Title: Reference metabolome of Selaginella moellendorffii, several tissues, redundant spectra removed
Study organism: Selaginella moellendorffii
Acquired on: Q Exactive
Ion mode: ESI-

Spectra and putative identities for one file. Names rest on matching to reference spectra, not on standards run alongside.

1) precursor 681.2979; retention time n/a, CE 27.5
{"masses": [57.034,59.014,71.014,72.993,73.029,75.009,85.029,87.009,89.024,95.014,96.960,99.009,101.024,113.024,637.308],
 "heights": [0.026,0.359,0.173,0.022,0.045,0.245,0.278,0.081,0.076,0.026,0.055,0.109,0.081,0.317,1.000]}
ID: Composition C30H49O17-; not identified further. (p = 0.93).
Peaks: 59.014 = C2H3O2- | 71.014 = C3H3O2- | 73.029 = C3H5O2- | 75.009 = C2H3O3- | 85.029 = C4H5O2- | 87.009 = C3H3O3- | 89.024 = C3H5O3- | 99.009 = C4H3O3- | 101.024 = C4H5O3- | 113.024 = C5H5O3- | 637.308 = C29H49O15-

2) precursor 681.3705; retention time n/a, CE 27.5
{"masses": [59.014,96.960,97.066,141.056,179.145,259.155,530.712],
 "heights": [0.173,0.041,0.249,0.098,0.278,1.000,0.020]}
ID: The ion is best explained as C32H57O15-.
Peaks: 59.014 = C2H3O2- | 97.066 = C6H9O- | 141.056 = C7H9O3- | 179.145 = C12H19O- | 259.155 = C13H23O5-

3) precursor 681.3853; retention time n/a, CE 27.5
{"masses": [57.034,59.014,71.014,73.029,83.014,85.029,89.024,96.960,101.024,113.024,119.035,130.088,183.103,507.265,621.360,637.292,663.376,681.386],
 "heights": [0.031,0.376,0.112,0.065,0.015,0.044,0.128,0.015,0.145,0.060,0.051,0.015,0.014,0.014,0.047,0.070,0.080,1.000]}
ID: Composition C36H57O12-; not identified further. (p = 0.99).
Peaks: 57.034 = C3H5O- | 59.014 = C2H3O2- | 71.014 = C3H3O2- | 73.029 = C3H5O2- | 85.029 = C4H5O2- | 89.024 = C3H5O3- | 101.024 = C4H5O3- | 113.024 = C5H5O3- | 119.035 = C4H7O4- | 663.376 = C36H55O11- | 681.386 = C36H57O12- (precursor)

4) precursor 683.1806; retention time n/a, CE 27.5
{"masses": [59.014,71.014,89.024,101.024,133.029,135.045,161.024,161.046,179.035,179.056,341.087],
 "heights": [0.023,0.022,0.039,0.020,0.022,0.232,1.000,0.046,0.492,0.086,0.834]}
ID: Composition C30H35O18-; not identified further. (p = 0.96).
Peaks: 135.045 = C8H7O2- | 161.024 = C9H5O3- | 161.046 = C6H9O5- | 179.035 = C9H7O4- | 179.056 = C6H11O6-

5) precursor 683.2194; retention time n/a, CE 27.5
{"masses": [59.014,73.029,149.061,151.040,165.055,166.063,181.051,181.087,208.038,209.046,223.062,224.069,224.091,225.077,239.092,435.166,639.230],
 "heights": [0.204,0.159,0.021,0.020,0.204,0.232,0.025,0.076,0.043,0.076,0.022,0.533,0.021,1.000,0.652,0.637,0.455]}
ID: C31H39O17-; most likely C31H40O17 as [M-H]-. No structure assigned. (p = 0.98).
Peaks: 59.014 = C2H3O2- | 73.029 = C3H5O2- | 165.055 = C9H9O3- | 166.063 = C9H10O3-• | 181.087 = C10H13O3- | 209.046 = C10H9O5- | 224.069 = C11H12O5-• | 225.077 = C11H13O5- | 239.092 = C12H15O5- | 435.166 = C22H27O9- | 639.230 = C30H39O15-

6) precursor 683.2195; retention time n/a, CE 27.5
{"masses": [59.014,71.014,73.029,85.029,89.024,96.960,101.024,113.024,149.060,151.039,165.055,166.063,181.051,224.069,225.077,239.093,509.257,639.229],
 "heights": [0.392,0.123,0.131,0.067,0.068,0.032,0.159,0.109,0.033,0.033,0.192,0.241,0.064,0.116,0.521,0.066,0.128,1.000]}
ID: Composition C31H39O17-; not identified further. (p = 0.96).
Peaks: 59.014 = C2H3O2- | 71.014 = C3H3O2- | 73.029 = C3H5O2- | 85.029 = C4H5O2- | 89.024 = C3H5O3- | 101.024 = C4H5O3- | 113.024 = C5H5O3- | 165.055 = C9H9O3- | 166.063 = C9H10O3-• | 181.051 = C9H9O4- | 224.069 = C11H12O5-• | 225.077 = C11H13O5- | 239.093 = C12H15O5- | 639.229 = C30H39O15-

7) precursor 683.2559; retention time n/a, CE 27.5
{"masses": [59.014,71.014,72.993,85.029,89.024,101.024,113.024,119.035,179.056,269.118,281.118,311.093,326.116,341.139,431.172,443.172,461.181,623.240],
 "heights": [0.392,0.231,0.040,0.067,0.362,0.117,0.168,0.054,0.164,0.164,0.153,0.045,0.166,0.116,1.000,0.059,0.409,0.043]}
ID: C32H43O16-; most likely C30H40O14 as [M+CH3COO]-. No structure assigned. (p = 0.96).
Peaks: 59.014 = C2H3O2- | 71.014 = C3H3O2- | 72.993 = C2HO3- | 85.029 = C4H5O2- | 89.024 = C3H5O3- | 101.024 = C4H5O3- | 113.024 = C5H5O3- | 119.035 = C4H7O4- | 179.056 = C6H11O6- | 269.118 = C17H17O3- | 281.118 = C18H17O3- | 311.093 = C18H15O5- | 326.116 = C19H18O5-• | 341.139 = C20H21O5- | 431.172 = C23H27O8- | 443.172 = C24H27O8- | 461.181 = C24H29O9-

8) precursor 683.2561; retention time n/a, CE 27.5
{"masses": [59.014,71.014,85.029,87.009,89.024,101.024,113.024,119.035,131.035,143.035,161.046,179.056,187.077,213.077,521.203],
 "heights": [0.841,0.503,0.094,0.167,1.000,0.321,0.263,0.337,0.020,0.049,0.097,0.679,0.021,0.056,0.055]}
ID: C32H43O16-; most likely C32H44O16 as [M-H]-. No structure assigned. (p = 0.99).
Peaks: 59.014 = C2H3O2- | 71.014 = C3H3O2- | 85.029 = C4H5O2- | 87.009 = C3H3O3- | 89.024 = C3H5O3- | 101.024 = C4H5O3- | 113.024 = C5H5O3- | 119.035 = C4H7O4- | 143.035 = C6H7O4- | 161.046 = C6H9O5- | 179.056 = C6H11O6- | 213.077 = C10H13O5- | 521.203 = C26H33O11-
Ranked candidates for C32H44O16 [M-H]-: COc1cc(CC2COC(c3ccc(O)c(OC)c3)C2COC2OC(CO)C(O)C(O)C2OC2OC(CO)C(O)C(O)C2O)ccc1O (13%) | COc1cc(CC2COC(c3ccc(O)c(OC)c3)C2COC2OC(COC3OC(CO)C(O)C(O)C3O)C(O)C(O)C2O)ccc1O (in silico) (9%) | not listed (78%)

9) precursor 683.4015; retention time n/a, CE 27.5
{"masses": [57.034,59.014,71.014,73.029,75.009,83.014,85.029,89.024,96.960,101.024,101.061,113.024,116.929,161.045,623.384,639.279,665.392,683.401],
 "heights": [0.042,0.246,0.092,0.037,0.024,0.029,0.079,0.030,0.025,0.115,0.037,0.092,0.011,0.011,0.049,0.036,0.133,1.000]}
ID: Composition C36H59O12-; not identified further. (p = 0.99).
Peaks: 57.034 = C3H5O- | 59.014 = C2H3O2- | 71.014 = C3H3O2- | 73.029 = C3H5O2- | 75.009 = C2H3O3- | 83.014 = C4H3O2- | 85.029 = C4H5O2- | 89.024 = C3H5O3- | 101.024 = C4H5O3- | 101.061 = C5H9O2- | 113.024 = C5H5O3- | 161.045 = C6H9O5- | 665.392 = C36H57O11- | 683.401 = C36H59O12- (precursor)

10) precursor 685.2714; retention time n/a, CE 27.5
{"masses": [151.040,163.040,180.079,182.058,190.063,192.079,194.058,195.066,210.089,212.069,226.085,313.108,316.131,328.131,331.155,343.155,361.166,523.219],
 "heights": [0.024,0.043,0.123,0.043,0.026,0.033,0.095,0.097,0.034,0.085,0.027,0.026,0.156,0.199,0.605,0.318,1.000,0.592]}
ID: C32H45O16-; most likely C32H46O16 as [M-H]-. No structure assigned. (p = 0.99).
Peaks: 163.040 = C9H7O3- | 180.079 = C10H12O3-• | 195.066 = C10H11O4- | 328.131 = C19H20O5-• | 331.155 = C19H23O5- | 343.155 = C20H23O5- | 361.166 = C20H25O6- | 523.219 = C26H35O11-
Ranked candidates for C32H46O16 [M-H]-: COc1cc(CC(CO)c2cc(CCCO)cc(OC)c2OC2OC(CO)C(O)C(O)C2O)ccc1OC1OC(CO)C(O)C(O)C1O (in silico) (13%) | not listed (87%)

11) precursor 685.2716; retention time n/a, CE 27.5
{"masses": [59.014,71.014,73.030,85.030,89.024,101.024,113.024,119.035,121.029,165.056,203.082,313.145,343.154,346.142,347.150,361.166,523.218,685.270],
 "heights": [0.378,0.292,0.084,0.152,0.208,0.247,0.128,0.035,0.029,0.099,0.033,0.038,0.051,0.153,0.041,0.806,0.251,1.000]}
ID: C32H46O16, [M-H]-: Secoisolariciresinol diglucoside or an isomer (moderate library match). OCC1OC(OCC(Cc2ccc(O)c(OC)c2)C(COC2OC(CO)C(O)C(O)C2O)Cc2ccc(O)c(OC)c2)C(O)C(O)C1O.
Peaks: 59.014 = C2H3O2- | 71.014 = C3H3O2- | 89.024 = C3H5O3- | 101.024 = C4H5O3- | 361.166 = C20H25O6- | 523.218 = C26H35O11- | 685.270 = C32H45O16- (precursor)

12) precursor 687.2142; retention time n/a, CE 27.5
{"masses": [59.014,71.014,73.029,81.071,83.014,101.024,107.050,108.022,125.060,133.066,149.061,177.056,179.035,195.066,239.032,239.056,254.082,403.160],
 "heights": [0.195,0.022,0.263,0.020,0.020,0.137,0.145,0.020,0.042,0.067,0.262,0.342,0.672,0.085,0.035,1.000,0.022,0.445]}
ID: Best ion formula, uncertain: C30H39O18-. (p = 0.84).
Peaks: 59.014 = C2H3O2- | 73.029 = C3H5O2- | 101.024 = C4H5O3- | 107.050 = C7H7O- | 125.060 = C7H9O2- | 133.066 = C9H9O- | 149.061 = C9H9O2- | 177.056 = C10H9O3- | 179.035 = C9H7O4- | 195.066 = C10H11O4- | 239.056 = C11H11O6- | 403.160 = C18H27O10-

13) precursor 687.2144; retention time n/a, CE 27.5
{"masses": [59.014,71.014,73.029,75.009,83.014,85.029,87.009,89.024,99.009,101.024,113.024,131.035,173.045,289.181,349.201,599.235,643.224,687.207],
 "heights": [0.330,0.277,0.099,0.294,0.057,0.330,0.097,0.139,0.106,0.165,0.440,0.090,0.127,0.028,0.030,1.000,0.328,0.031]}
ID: C30H39O18-; most likely C30H40O18 as [M-H]-. No structure assigned. (p = 0.87).
Peaks: 59.014 = C2H3O2- | 71.014 = C3H3O2- | 73.029 = C3H5O2- | 75.009 = C2H3O3- | 83.014 = C4H3O2- | 85.029 = C4H5O2- | 87.009 = C3H3O3- | 89.024 = C3H5O3- | 99.009 = C4H3O3- | 101.024 = C4H5O3- | 113.024 = C5H5O3- | 131.035 = C5H7O4- | 599.235 = C28H39O14- | 643.224 = C29H39O16-

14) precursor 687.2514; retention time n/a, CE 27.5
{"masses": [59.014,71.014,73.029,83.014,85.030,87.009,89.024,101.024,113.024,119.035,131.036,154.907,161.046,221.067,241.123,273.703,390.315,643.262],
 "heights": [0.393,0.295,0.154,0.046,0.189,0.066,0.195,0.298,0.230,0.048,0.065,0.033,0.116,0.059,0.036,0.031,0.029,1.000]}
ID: Best ion formula, uncertain: C31H43O17-. (p = 0.81).
Peaks: 59.014 = C2H3O2- | 71.014 = C3H3O2- | 73.029 = C3H5O2- | 83.014 = C4H3O2- | 85.030 = C4H5O2- | 87.009 = C3H3O3- | 89.024 = C3H5O3- | 101.024 = C4H5O3- | 113.024 = C5H5O3- | 119.035 = C4H7O4- | 131.036 = C5H7O4- | 161.046 = C6H9O5- | 221.067 = C8H13O7- | 643.262 = C30H43O15-

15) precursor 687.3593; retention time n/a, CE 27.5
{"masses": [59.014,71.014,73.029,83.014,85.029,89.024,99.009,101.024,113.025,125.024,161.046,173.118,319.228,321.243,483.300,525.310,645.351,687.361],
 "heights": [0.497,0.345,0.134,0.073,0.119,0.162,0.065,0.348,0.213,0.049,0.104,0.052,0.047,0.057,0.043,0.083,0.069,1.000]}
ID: C34H55O14-; most likely C34H56O14 as [M-H]-. No structure assigned. (p = 0.91).
Peaks: 59.014 = C2H3O2- | 71.014 = C3H3O2- | 73.029 = C3H5O2- | 83.014 = C4H3O2- | 85.029 = C4H5O2- | 89.024 = C3H5O3- | 99.009 = C4H3O3- | 101.024 = C4H5O3- | 113.025 = C5H5O3- | 125.024 = C6H5O3- | 161.046 = C6H9O5- | 319.228 = C20H31O3- | 321.243 = C20H33O3- | 525.310 = C28H45O9- | 645.351 = C32H53O13- | 687.361 = C34H55O14- (precursor)

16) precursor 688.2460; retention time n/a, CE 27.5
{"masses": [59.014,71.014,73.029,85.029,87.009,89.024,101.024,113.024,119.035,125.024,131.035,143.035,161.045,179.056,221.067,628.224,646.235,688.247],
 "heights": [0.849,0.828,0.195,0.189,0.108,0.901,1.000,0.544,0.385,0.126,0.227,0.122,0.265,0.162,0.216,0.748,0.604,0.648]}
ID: Best ion formula, uncertain: C30H42NO17-. (p = 0.62).
Peaks: 59.014 = C2H3O2- | 71.014 = C3H3O2- | 73.029 = C3H5O2- | 85.029 = C4H5O2- | 87.009 = C3H3O3- | 89.024 = C3H5O3- | 101.024 = C4H5O3- | 113.024 = C5H5O3- | 119.035 = C4H7O4- | 125.024 = C6H5O3- | 131.035 = C5H7O4- | 143.035 = C6H7O4- | 161.045 = C6H9O5- | 179.056 = C6H11O6- | 221.067 = C8H13O7- | 628.224 = C28H38NO15- | 646.235 = C28H40NO16- | 688.247 = C30H42NO17- (precursor)

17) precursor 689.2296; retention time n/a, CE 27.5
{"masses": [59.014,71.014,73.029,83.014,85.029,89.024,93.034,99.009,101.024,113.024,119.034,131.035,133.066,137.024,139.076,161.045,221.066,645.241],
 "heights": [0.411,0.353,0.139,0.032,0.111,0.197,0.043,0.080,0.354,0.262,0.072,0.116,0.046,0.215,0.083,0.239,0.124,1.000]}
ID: C30H41O18-; most likely C30H42O18 as [M-H]-. No structure assigned. (p = 0.94).
Peaks: 59.014 = C2H3O2- | 71.014 = C3H3O2- | 73.029 = C3H5O2- | 85.029 = C4H5O2- | 89.024 = C3H5O3- | 93.034 = C6H5O- | 99.009 = C4H3O3- | 101.024 = C4H5O3- | 113.024 = C5H5O3- | 119.034 = C4H7O4- | 131.035 = C5H7O4- | 133.066 = C9H9O- | 137.024 = C7H5O3- | 139.076 = C8H11O2- | 161.045 = C6H9O5- | 221.066 = C8H13O7- | 645.241 = C29H41O16-

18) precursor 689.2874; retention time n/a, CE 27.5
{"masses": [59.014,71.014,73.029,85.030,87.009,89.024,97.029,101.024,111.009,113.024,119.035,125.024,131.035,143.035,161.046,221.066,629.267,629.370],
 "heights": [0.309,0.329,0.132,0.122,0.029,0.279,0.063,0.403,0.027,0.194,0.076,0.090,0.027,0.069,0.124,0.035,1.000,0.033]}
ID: Best ion formula, uncertain: C28H49O19-. (p = 0.77).
Peaks: 59.014 = C2H3O2- | 71.014 = C3H3O2- | 73.029 = C3H5O2- | 85.030 = C4H5O2- | 89.024 = C3H5O3- | 97.029 = C5H5O2- | 101.024 = C4H5O3- | 113.024 = C5H5O3- | 119.035 = C4H7O4- | 125.024 = C6H5O3- | 143.035 = C6H7O4- | 161.046 = C6H9O5- | 629.267 = C26H45O17-

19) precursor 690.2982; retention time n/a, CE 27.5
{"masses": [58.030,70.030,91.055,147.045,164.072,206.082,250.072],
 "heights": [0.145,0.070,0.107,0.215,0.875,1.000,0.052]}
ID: Precursor ion composition C31H48NO16-; no structure assigned.
Peaks: 58.030 = C2H4NO- | 70.030 = C3H4NO- | 91.055 = C7H7- | 147.045 = C9H7O2- | 164.072 = C9H10NO2- | 206.082 = C11H12NO3- | 250.072 = C12H12NO5-

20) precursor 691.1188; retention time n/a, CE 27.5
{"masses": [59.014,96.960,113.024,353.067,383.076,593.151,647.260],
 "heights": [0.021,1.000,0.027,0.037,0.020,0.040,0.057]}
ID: C27H31O19S- fits the precursor and fragments; [M-H]- of C27H32O19S. Structure not assigned.
Peaks: 96.960 = HO4S- | 593.151 = C27H29O15-

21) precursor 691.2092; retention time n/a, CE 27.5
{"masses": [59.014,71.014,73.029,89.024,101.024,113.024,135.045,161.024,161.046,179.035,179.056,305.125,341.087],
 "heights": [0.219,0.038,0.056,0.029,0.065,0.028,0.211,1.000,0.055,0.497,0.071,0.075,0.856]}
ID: Composition C29H39O19-; not identified further. (p = 0.91).
Peaks: 59.014 = C2H3O2- | 73.029 = C3H5O2- | 101.024 = C4H5O3- | 135.045 = C8H7O2- | 161.024 = C9H5O3- | 161.046 = C6H9O5- | 179.035 = C9H7O4- | 179.056 = C6H11O6- | 305.125 = C13H21O8- | 341.087 = C15H17O9-

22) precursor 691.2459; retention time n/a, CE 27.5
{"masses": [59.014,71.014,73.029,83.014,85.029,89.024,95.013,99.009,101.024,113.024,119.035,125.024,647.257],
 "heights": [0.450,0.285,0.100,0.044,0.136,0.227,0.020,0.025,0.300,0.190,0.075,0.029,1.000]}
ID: Best ion formula, uncertain: C30H43O18-. (p = 0.80).
Peaks: 59.014 = C2H3O2- | 71.014 = C3H3O2- | 73.029 = C3H5O2- | 83.014 = C4H3O2- | 85.029 = C4H5O2- | 89.024 = C3H5O3- | 101.024 = C4H5O3- | 113.024 = C5H5O3- | 119.035 = C4H7O4- | 647.257 = C29H43O16-

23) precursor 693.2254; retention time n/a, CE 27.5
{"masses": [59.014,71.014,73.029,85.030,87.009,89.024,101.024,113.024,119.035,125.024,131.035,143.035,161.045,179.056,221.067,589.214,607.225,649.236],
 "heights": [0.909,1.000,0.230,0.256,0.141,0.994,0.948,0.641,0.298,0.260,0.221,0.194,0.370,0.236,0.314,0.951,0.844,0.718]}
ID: Composition C29H41O19-; not identified further. (p = 0.95).
Peaks: 59.014 = C2H3O2- | 71.014 = C3H3O2- | 73.029 = C3H5O2- | 85.030 = C4H5O2- | 87.009 = C3H3O3- | 89.024 = C3H5O3- | 101.024 = C4H5O3- | 113.024 = C5H5O3- | 119.035 = C4H7O4- | 125.024 = C6H5O3- | 131.035 = C5H7O4- | 143.035 = C6H7O4- | 161.045 = C6H9O5- | 179.056 = C6H11O6- | 221.067 = C8H13O7- | 589.214 = C26H37O15- | 607.225 = C26H39O16- | 649.236 = C28H41O17-

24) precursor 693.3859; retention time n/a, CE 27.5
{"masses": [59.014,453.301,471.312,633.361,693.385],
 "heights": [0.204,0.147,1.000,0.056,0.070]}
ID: C37H57O12-; most likely C35H54O10 as [M+CH3COO]-. No structure assigned. Class: Prenol lipids. (p = 0.91).
Peaks: 59.014 = C2H3O2- | 453.301 = C29H41O4- | 471.312 = C29H43O5- | 693.385 = C37H57O12- (precursor)

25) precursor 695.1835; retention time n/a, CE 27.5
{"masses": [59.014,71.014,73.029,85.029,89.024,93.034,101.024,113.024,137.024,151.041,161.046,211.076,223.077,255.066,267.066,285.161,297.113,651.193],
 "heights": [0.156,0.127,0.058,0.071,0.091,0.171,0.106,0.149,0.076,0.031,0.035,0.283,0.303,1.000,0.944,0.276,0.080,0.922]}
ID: C31H35O18-; most likely C31H36O18 as [M-H]-. No structure assigned. (p = 0.74).
Peaks: 59.014 = C2H3O2- | 71.014 = C3H3O2- | 73.029 = C3H5O2- | 85.029 = C4H5O2- | 89.024 = C3H5O3- | 93.034 = C6H5O- | 101.024 = C4H5O3- | 113.024 = C5H5O3- | 137.024 = C7H5O3- | 211.076 = C14H11O2- | 223.077 = C15H11O2- | 255.066 = C15H11O4- | 267.066 = C16H11O4- | 297.113 = C18H17O4- | 651.193 = C30H35O16-

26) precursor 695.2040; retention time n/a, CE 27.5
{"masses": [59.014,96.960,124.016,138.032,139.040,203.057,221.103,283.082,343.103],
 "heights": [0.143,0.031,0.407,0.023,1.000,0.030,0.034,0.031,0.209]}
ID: Best ion formula, uncertain: C28H39O20-. (p = 0.82).
Peaks: 59.014 = C2H3O2- | 124.016 = C6H4O3-• | 139.040 = C7H7O3- | 343.103 = C15H19O9-

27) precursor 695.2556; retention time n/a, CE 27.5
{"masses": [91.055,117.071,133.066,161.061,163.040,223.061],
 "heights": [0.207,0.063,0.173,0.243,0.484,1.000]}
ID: Best ion formula, uncertain: C33H43O16-. (p = 0.81).
Peaks: 91.055 = C7H7- | 117.071 = C9H9- | 133.066 = C9H9O- | 161.061 = C10H9O2- | 163.040 = C9H7O3- | 223.061 = C11H11O5-

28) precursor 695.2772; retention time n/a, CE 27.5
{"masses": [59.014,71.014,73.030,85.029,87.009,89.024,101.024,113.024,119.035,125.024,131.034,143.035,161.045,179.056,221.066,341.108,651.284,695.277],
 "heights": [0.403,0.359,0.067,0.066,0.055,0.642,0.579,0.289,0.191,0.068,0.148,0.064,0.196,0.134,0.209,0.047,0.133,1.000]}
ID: Composition C30H47O18-; not identified further. (p = 0.95).
Peaks: 59.014 = C2H3O2- | 71.014 = C3H3O2- | 73.030 = C3H5O2- | 85.029 = C4H5O2- | 87.009 = C3H3O3- | 89.024 = C3H5O3- | 101.024 = C4H5O3- | 113.024 = C5H5O3- | 119.035 = C4H7O4- | 125.024 = C6H5O3- | 131.034 = C5H7O4- | 143.035 = C6H7O4- | 161.045 = C6H9O5- | 179.056 = C6H11O6- | 221.066 = C8H13O7- | 695.277 = C30H47O18- (precursor)

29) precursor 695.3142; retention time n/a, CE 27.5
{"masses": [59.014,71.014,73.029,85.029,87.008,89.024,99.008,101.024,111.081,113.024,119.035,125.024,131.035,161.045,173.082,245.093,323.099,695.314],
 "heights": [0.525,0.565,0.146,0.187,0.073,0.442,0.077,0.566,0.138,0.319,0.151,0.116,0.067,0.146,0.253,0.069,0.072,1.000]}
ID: Composition C31H51O17-; not identified further. (p = 0.95).
Peaks: 59.014 = C2H3O2- | 71.014 = C3H3O2- | 73.029 = C3H5O2- | 85.029 = C4H5O2- | 87.008 = C3H3O3- | 89.024 = C3H5O3- | 99.008 = C4H3O3- | 101.024 = C4H5O3- | 111.081 = C7H11O- | 113.024 = C5H5O3- | 119.035 = C4H7O4- | 125.024 = C6H5O3- | 131.035 = C5H7O4- | 161.045 = C6H9O5- | 173.082 = C8H13O4- | 323.099 = C12H19O10- | 695.314 = C31H51O17- (precursor)
